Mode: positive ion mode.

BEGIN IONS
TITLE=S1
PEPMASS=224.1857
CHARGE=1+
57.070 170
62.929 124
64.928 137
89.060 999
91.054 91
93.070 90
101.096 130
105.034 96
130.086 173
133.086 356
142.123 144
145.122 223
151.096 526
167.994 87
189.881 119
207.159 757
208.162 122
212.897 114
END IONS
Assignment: Triethylene glycol monobutyl ether, CCCCOCCOCCOCCO; C10H22O4, [M+NH4]+. No standard was run. Retention time: 246 s. CE 53.
Candidates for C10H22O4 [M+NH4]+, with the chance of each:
Triethylene glycol monobutyl ether, CCCCOCCOCCOCCO, p=0.94
none of these, p=0.06
Annotated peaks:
207.159 C10H23O4+
151.096 C6H15O4+
145.122 C8H17O2+
101.096 C6H13O+
93.070 C7H9+
91.054 C7H7+
89.060 C4H9O2+
57.070 C4H9+

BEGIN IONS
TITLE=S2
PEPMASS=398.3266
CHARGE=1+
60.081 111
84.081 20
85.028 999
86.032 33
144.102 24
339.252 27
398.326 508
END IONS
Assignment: The ion is C23H44NO4+. Retention time: 251 s. CE 53.
Annotated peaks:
398.326 C23H44NO4+ precursor
85.028 C4H5O2+
60.081 C3H10N+

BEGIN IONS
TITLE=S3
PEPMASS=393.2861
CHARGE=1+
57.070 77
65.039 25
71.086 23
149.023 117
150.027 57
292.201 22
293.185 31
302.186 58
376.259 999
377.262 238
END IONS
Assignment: Best ion formula, uncertain: C21H37N4O3+. Retention time: 259 s. CE 53.
Candidates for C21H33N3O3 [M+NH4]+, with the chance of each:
CC(C)(C)C(=O)Nc1cc(NC(=O)C(C)(C)C)cc(NC(=O)C(C)(C)C)c1, p=0.25
none of these, p=0.75
Annotated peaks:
376.259 C21H34N3O3+
149.023 C8H5O3+
57.070 C4H9+

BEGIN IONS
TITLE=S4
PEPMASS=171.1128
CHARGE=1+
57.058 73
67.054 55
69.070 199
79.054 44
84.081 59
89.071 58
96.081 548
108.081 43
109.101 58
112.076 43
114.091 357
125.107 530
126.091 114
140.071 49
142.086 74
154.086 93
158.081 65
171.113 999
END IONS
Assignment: The ion is C8H15N2O2+. Class: Carboxylic acids and derivatives. Retention time: 257 s. CE 53.
Annotated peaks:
171.113 C8H15N2O2+ precursor
154.086 C8H12NO2+
142.086 C7H12NO2+
140.071 C7H10NO2+
126.091 C7H12NO+
125.107 C7H13N2+
114.091 C6H12NO+
112.076 C6H10NO+
108.081 C7H10N+
96.081 C6H10N+
89.071 C3H9N2O+
84.081 C5H10N+
79.054 C6H7+
69.070 C5H9+
67.054 C5H7+

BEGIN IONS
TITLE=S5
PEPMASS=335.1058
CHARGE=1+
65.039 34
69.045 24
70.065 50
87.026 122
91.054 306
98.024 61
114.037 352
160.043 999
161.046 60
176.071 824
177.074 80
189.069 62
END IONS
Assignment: Penicillin G, C16H18N2O4S, [M+H]+, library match (level 2). SMILES CC1(C)SC2C(NC(=O)Cc3ccccc3)C(=O)N2C1C(=O)O. Retention time: 242 s. CE 53.
Annotated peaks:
176.071 C10H10NO2+
160.043 C6H10NO2S+
114.037 C5H8NS+
98.024 C4H4NO2+
91.054 C7H7+ benzyl/tropylium
87.026 C4H7S+
70.065 C4H8N+
69.045 C3H5N2+

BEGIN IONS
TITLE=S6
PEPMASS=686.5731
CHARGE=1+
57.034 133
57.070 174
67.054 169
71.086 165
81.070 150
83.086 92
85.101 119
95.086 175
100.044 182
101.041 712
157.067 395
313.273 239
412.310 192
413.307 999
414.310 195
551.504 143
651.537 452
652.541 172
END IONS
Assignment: diacylglycerol; DG 16:0_24:6; C43H72O5; [M+NH4]+. Retention time: 261 s. CE 53.
Annotated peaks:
651.537 C43H71O4+
551.504 C35H67O4+
313.273 C19H37O3+
95.086 C7H11+
85.101 C6H13+
83.086 C6H11+
81.070 C6H9+
71.086 C5H11+
67.054 C5H7+
57.070 C4H9+
57.034 C3H5O+

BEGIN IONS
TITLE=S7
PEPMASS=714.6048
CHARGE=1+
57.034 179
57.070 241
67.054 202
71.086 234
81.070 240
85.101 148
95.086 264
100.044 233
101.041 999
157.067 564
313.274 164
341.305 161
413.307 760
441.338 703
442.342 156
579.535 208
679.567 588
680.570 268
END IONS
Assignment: Lipid: DG 42:6 (C45H76O5, [M+NH4]+). Retention time: 257 s. CE 53.
Annotated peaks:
679.567 C45H75O4+
579.535 C37H71O4+
413.307 C27H41O3+
341.305 C21H41O3+
313.274 C19H37O3+
95.086 C7H11+
85.101 C6H13+
81.070 C6H9+
71.086 C5H11+
67.054 C5H7+
57.070 C4H9+
57.034 C3H5O+

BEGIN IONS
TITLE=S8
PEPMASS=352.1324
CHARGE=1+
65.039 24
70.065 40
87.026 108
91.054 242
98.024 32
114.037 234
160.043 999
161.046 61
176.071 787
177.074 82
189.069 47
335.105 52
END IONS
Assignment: Putatively Penicillin G (C16H18N2O4S, [M+NH4]+): CC1(C)SC2C(NC(=O)Cc3ccccc3)C(=O)N2C1C(=O)O. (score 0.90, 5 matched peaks). Retention time: 243 s. CE 53.
Annotated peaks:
176.071 C10H10NO2+
160.043 C6H10NO2S+
114.037 C5H8NS+
98.024 C4H4NO2+
91.054 C7H7+ benzyl/tropylium

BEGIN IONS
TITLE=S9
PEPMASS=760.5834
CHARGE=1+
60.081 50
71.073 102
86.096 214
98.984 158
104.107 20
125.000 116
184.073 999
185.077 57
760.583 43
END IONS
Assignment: Fragments are those of a phosphatidylcholine. Mass fits PC 34:1, C42H82NO8P, as [M+H]+. Retention time: 252 s. CE 53.
Annotated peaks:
760.583 C42H83NO8P+ precursor
184.073 C5H15NO4P+
125.000 C2H6O4P+
98.984 H4O4P+
86.096 C5H12N+
60.081 C3H10N+

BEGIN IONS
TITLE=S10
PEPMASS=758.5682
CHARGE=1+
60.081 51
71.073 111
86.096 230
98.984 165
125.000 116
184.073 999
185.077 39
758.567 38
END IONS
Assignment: [M+H]+ of PC 34:2, C42H80NO8P (rule-based lipid annotation). Retention time: 252 s. CE 53.
Annotated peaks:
758.567 C42H81NO8P+ precursor
184.073 C5H15NO4P+
125.000 C2H6O4P+
98.984 H4O4P+
86.096 C5H12N+
60.081 C3H10N+

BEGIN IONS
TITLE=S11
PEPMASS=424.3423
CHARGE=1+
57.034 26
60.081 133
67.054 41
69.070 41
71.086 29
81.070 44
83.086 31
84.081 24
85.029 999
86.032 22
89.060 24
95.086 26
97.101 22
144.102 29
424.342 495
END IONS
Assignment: The ion is C25H46NO4+. Retention time: 247 s. CE 53.
Annotated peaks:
424.342 C25H46NO4+ precursor
85.029 C4H5O2+
81.070 C6H9+
69.070 C5H9+
67.054 C5H7+
60.081 C3H10N+

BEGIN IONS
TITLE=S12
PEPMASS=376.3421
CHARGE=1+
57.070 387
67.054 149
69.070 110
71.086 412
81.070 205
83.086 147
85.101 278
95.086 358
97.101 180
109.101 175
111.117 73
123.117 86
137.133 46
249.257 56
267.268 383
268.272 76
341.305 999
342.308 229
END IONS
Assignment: Tentative: MG 18:0 (C21H42O4, [M+NH4]+). Retention time: 251 s. CE 53.
Annotated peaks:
341.305 C21H41O3+
267.268 C18H35O+
249.257 C18H33+
137.133 C10H17+
123.117 C9H15+
111.117 C8H15+
109.101 C8H13+
97.101 C7H13+
95.086 C7H11+
85.101 C6H13+
83.086 C6H11+
81.070 C6H9+
71.086 C5H11+

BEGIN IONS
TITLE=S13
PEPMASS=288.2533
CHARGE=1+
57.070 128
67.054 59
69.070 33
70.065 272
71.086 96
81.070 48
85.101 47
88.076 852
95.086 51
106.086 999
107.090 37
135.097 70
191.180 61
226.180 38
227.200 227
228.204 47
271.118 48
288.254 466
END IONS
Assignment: Lauryl diethanolamide, C16H33NO3, [M+H]+, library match (level 2). SMILES CCCCCCCCCCCC(=O)N(CCO)CCO Branching and double-bond position are not determined by this spectrum. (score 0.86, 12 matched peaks). Retention time: 246 s. CE 53.
Annotated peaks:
288.254 C16H34NO3+ precursor
227.200 C14H27O2+
106.086 C4H12NO2+
95.086 C7H11+
88.076 C4H10NO+
81.070 C6H9+
71.086 C5H11+
70.065 C4H8N+
69.070 C5H9+
67.054 C5H7+
57.070 C4H9+

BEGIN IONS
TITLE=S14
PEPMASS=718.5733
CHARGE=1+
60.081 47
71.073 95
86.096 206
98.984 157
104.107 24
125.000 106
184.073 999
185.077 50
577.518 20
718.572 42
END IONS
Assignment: [M+H]+ of PC O-32:1, C40H80NO7P (rule-based lipid annotation). Retention time: 248 s. CE 53.
Annotated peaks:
718.572 C40H81NO7P+ precursor
184.073 C5H15NO4P+
125.000 C2H6O4P+
98.984 H4O4P+
86.096 C5H12N+
60.081 C3H10N+

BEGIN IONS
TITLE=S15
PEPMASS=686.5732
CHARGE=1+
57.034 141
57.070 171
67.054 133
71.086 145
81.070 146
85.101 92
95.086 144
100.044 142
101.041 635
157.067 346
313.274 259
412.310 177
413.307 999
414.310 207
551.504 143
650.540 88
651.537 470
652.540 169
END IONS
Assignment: [M+NH4]+ of DG 16:0_24:6, C43H72O5 (rule-based lipid annotation). Retention time: 244 s. CE 53.
Annotated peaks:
651.537 C43H71O4+
551.504 C35H67O4+
313.274 C19H37O3+
95.086 C7H11+
85.101 C6H13+
81.070 C6H9+
71.086 C5H11+
67.054 C5H7+
57.070 C4H9+
57.034 C3H5O+

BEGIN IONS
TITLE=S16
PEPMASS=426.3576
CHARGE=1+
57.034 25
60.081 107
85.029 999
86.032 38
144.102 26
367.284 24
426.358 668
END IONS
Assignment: The ion is C25H48NO4+. Class: Fatty Acyls. Retention time: 251 s. CE 53.
Annotated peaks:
426.358 C25H48NO4+ precursor
85.029 C4H5O2+
60.081 C3H10N+

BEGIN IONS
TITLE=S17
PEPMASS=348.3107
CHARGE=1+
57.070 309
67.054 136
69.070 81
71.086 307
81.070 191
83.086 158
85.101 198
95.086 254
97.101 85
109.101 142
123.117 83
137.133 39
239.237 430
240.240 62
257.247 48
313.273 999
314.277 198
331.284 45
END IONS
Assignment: Level 3: C19H38O4 | [M+NH4]+ | MG 16:0 or isomer. The spectrum gives chain length, not branching or attachment site. Retention time: 255 s. CE 53.
Annotated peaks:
331.284 C19H39O4+
313.273 C19H37O3+
257.247 C16H33O2+
239.237 C16H31O+
137.133 C10H17+
123.117 C9H15+
109.101 C8H13+
97.101 C7H13+
95.086 C7H11+
85.101 C6H13+
83.086 C6H11+
81.070 C6H9+
71.086 C5H11+

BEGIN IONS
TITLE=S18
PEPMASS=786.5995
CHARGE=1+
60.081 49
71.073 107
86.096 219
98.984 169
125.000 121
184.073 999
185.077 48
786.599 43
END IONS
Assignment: Lipid: PC 36:2 (C44H84NO8P, [M+H]+). Retention time: 252 s. CE 53.
Annotated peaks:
786.599 C44H85NO8P+ precursor
184.073 C5H15NO4P+
125.000 C2H6O4P+
98.984 H4O4P+
86.096 C5H12N+
60.081 C3H10N+

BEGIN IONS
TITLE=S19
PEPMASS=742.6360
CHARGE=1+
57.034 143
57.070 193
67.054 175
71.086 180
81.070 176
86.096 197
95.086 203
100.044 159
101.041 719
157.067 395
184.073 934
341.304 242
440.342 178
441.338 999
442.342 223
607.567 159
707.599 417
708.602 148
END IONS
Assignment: Formula only (level 4): ion C47H84NO5+; adduct uncertain. Retention time: 248 s. CE 53.
Annotated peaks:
707.599 C47H79O4+
607.567 C39H75O4+
341.304 C21H41O3+
184.073 C9H12O4+•
95.086 C7H11+
86.096 C5H12N+
81.070 C6H9+
71.086 C5H11+
67.054 C5H7+
57.070 C4H9+
57.034 C3H5O+

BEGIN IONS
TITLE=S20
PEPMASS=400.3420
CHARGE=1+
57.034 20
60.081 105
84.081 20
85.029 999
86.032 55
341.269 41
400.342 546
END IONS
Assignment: The ion is C23H46NO4+. Class: Fatty Acyls. Retention time: 247 s. CE 53.
Annotated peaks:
400.342 C23H46NO4+ precursor
341.269 C20H37O4+
85.029 C4H5O2+
60.081 C3H10N+

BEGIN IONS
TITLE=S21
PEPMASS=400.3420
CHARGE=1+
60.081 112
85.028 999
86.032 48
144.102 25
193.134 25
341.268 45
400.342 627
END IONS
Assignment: The ion is C23H46NO4+. Retention time: 251 s. CE 53.
Annotated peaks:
400.342 C23H46NO4+ precursor
85.028 C4H5O2+
60.081 C3H10N+

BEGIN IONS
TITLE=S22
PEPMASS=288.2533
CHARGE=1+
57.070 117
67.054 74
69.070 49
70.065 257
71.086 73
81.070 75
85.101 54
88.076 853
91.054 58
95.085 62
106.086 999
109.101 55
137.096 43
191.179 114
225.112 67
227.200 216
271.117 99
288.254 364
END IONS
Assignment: Tentative: Lauryl diethanolamide (C16H33NO3, [M+H]+), CCCCCCCCCCCC(=O)N(CCO)CCO, or a close isomer. Branching and double-bond position are not determined by this spectrum. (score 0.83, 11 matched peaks). Retention time: 258 s. CE 53.
Annotated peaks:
288.254 C16H34NO3+ precursor
227.200 C14H27O2+
109.101 C8H13+
106.086 C4H12NO2+
95.085 C7H11+
88.076 C4H10NO+
81.070 C6H9+
71.086 C5H11+
70.065 C4H8N+
69.070 C5H9+
67.054 C5H7+
57.070 C4H9+

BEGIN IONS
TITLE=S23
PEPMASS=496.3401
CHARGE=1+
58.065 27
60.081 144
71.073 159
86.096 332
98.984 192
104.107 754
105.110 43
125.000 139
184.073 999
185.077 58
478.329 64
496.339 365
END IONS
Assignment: lysophosphatidylcholine; LPC 16:0; C24H50NO7P; [M+H]+. Retention time: 252 s. CE 53.
Annotated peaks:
496.339 C24H51NO7P+ precursor
478.329 C24H49NO6P+
184.073 C5H15NO4P+
125.000 C2H6O4P+
104.107 C5H14NO+
98.984 H4O4P+
86.096 C5H12N+
60.081 C3H10N+

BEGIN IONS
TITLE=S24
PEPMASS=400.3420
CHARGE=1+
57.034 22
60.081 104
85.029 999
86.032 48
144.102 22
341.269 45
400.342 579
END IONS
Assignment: The ion is C23H46NO4+. Retention time: 243 s. CE 53.
Annotated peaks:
400.342 C23H46NO4+ precursor
341.269 C20H37O4+
85.029 C4H5O2+
60.081 C3H10N+

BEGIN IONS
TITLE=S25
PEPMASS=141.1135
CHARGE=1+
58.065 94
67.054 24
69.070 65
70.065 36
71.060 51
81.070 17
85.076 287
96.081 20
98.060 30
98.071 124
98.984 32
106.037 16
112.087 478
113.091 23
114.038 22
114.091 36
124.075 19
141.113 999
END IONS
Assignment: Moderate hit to Methenamine, C1N2CN3CN1CN(C2)C3; C6H12N4 as [M+H]+. The formula is firmer than the structure. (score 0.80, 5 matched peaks). Retention time: 245 s. CE 53.
Annotated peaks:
141.113 C6H13N4+ precursor
112.087 C5H10N3+
98.071 C4H8N3+
85.076 C4H9N2+
71.060 C3H7N2+
58.065 C3H8N+

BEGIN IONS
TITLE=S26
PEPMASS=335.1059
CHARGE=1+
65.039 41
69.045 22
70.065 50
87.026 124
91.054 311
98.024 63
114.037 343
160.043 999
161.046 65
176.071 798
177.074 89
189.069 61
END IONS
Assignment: Penicillin G, C16H18N2O4S, [M+H]+, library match (level 2). SMILES c1(CC(=O)NC2C(=O)N3C2SC(C)(C)C3C(=O)O)ccccc1. Retention time: 255 s. CE 53.
Annotated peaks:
176.071 C10H10NO2+
160.043 C6H10NO2S+
114.037 C5H8NS+
98.024 C4H4NO2+
91.054 C7H7+ benzyl/tropylium
87.026 C4H7S+
70.065 C4H8N+
69.045 C3H5N2+

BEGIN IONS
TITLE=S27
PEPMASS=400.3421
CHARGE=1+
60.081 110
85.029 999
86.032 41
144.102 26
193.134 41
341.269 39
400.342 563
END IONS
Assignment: The ion is C23H46NO4+. Class: Fatty Acyls. Retention time: 260 s. CE 53.
Annotated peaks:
400.342 C23H46NO4+ precursor
85.029 C4H5O2+
60.081 C3H10N+

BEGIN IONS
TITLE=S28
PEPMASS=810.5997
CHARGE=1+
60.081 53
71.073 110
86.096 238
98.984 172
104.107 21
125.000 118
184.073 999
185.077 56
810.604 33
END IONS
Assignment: Lipid: PC 38:4 (C46H84NO8P, [M+H]+). Retention time: 244 s. CE 53.
Annotated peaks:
810.604 C46H85NO8P+ precursor
184.073 C5H15NO4P+
125.000 C2H6O4P+
98.984 H4O4P+
86.096 C5H12N+
60.081 C3H10N+

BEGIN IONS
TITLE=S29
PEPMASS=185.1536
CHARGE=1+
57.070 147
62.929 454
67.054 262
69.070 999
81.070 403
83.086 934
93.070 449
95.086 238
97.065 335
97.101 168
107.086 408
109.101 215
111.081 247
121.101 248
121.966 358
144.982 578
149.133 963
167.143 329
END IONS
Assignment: The ion is C11H21O2+. Retention time: 254 s. CE 53.
Annotated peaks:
167.143 C11H19O+
149.133 C11H17+
121.101 C9H13+
111.081 C7H11O+
109.101 C8H13+
107.086 C8H11+
97.101 C7H13+
97.065 C6H9O+
95.086 C7H11+
93.070 C7H9+
83.086 C6H11+
81.070 C6H9+
69.070 C5H9+
67.054 C5H7+
57.070 C4H9+

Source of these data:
MS platform: Thermo Q Exactive Orbitrap
Study design: Ovarian cancer cell lines OVCAR-5 and CaOV3 and their carboplatin-resistant derivatives were compared by untargeted metabolomics to find features of chemoresistance. Media-only controls, extraction blanks and pooled QCs were also run.
Run details: method: MS/MS positive mode; run type: pooled QC; chromatography: HILIC; SeQuant ZIC-pHILIC (150 x 4.2 mm, 5 um); material: Cultured cells
Project: Chemoresistant Cancer Cell Lines are Characterized by Migratory, Amino Acid Metabolism, Protein Catabolism and IFN1 Signalling Perturbations
